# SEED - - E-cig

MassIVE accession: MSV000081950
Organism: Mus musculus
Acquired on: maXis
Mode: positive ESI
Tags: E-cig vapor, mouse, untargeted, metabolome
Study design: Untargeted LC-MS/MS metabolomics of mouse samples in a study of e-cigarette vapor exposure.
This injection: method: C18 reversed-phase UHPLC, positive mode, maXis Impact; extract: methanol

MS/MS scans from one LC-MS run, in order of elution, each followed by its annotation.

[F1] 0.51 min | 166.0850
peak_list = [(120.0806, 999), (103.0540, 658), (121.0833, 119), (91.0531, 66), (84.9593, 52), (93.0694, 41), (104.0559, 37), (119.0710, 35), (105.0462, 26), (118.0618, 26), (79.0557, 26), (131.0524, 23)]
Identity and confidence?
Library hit: Phenylalanine; C9H11NO2; [M+H]+; NC(Cc1ccccc1)C(=O)O. Compound class: Carboxylic acids and derivatives.
Peak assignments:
- m/z 91.0531 C7H7+ benzyl/tropylium
- m/z 93.0694 C7H9+ (*Cc1ccccc1)
- m/z 103.0540 C8H7+ (CH5NO2 lost)
- m/z 120.0806 C8H10N+ phenylalanine immonium

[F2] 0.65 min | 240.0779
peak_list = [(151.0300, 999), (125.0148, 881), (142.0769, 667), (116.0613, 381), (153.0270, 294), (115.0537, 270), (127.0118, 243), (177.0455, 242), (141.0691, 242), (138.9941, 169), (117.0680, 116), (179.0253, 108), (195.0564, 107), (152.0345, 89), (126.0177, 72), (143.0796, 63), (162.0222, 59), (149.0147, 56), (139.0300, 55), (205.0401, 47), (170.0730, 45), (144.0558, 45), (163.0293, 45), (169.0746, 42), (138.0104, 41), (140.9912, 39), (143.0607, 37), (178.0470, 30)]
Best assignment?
Ion formula C12H15ClNO2+; adduct and structure open. Likely class: Benzene and substituted derivatives.
Peak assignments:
- m/z 115.0537 C9H7+
- m/z 125.0148 C7H6Cl+
- m/z 138.0104 C7H5ClN+
- m/z 138.9941 C7H4ClO+
- m/z 139.0300 C8H8Cl+
- m/z 141.0691 C11H9+ (CH6ClNO2 lost)
- m/z 144.0558 C7H11ClN+ (C5H4O2 lost)
- m/z 149.0147 C9H6Cl+ (C3H9NO2 lost)
- m/z 151.0300 C9H8Cl+ (C3H7NO2 lost)
- m/z 163.0293 C10H8Cl+ (C2H7NO2 lost)
- m/z 170.0730 C9H13ClN+ (C3H2O2 lost)
- m/z 177.0455 C11H10Cl+ (CH5NO2 lost)
- m/z 179.0253 C10H8ClO+ (C2H7NO lost)
- m/z 195.0564 C11H12ClO+ (CH3NO lost)
- m/z 205.0401 C12H10ClO+ (H2O + NH3 lost)

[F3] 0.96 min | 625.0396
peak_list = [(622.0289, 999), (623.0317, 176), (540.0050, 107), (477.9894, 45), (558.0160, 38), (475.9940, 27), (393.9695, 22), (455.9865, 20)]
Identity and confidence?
No annotation.

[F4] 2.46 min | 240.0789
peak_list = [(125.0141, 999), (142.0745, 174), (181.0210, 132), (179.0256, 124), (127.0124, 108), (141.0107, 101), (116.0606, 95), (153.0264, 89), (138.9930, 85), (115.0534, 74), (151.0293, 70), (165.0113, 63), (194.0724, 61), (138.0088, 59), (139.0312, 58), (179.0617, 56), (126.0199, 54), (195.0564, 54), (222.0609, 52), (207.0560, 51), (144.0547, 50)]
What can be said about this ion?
Ion formula C12H15ClNO2+; adduct and structure open.
Peak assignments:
- m/z 115.0534 C9H7+
- m/z 125.0141 C7H6Cl+
- m/z 138.0088 C7H5ClN+
- m/z 138.9930 C7H4ClO+
- m/z 139.0312 C8H8Cl+
- m/z 141.0107 C7H6ClO+ (C5H9NO lost)
- m/z 151.0293 C9H8Cl+ (C3H7NO2 lost)
- m/z 179.0256 C10H8ClO+ (C2H7NO lost)
- m/z 179.0617 C11H12Cl+ (CH3NO2 lost)
- m/z 194.0724 C11H13ClN+ (CH2O2 lost)
- m/z 195.0564 C11H12ClO+ (CH3NO lost)

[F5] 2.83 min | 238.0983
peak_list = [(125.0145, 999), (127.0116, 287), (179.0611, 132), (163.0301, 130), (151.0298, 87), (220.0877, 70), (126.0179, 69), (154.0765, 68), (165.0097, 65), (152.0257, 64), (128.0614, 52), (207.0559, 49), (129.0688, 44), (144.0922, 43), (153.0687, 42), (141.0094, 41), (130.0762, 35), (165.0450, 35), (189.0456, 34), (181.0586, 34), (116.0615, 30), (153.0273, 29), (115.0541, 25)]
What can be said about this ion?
Ion formula C13H17ClNO+; adduct and structure open. Likely class: Benzene and substituted derivatives.
Peak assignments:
- m/z 125.0145 C7H6Cl+
- m/z 129.0688 C10H9+
- m/z 141.0094 C7H6ClO+ (C6H11N lost)
- m/z 151.0298 C9H8Cl+ (C4H9NO lost)
- m/z 152.0257 C8H7ClN+ (C5H10O lost)
- m/z 163.0301 C10H8Cl+ (C3H9NO lost)
- m/z 165.0097 C9H6ClO+ (C4H11N lost)
- m/z 179.0611 C11H12Cl+ (C2H5NO lost)
- m/z 207.0559 C12H12ClO+ (CH5N lost)
- m/z 220.0877 C13H15ClN+ (H2O lost)
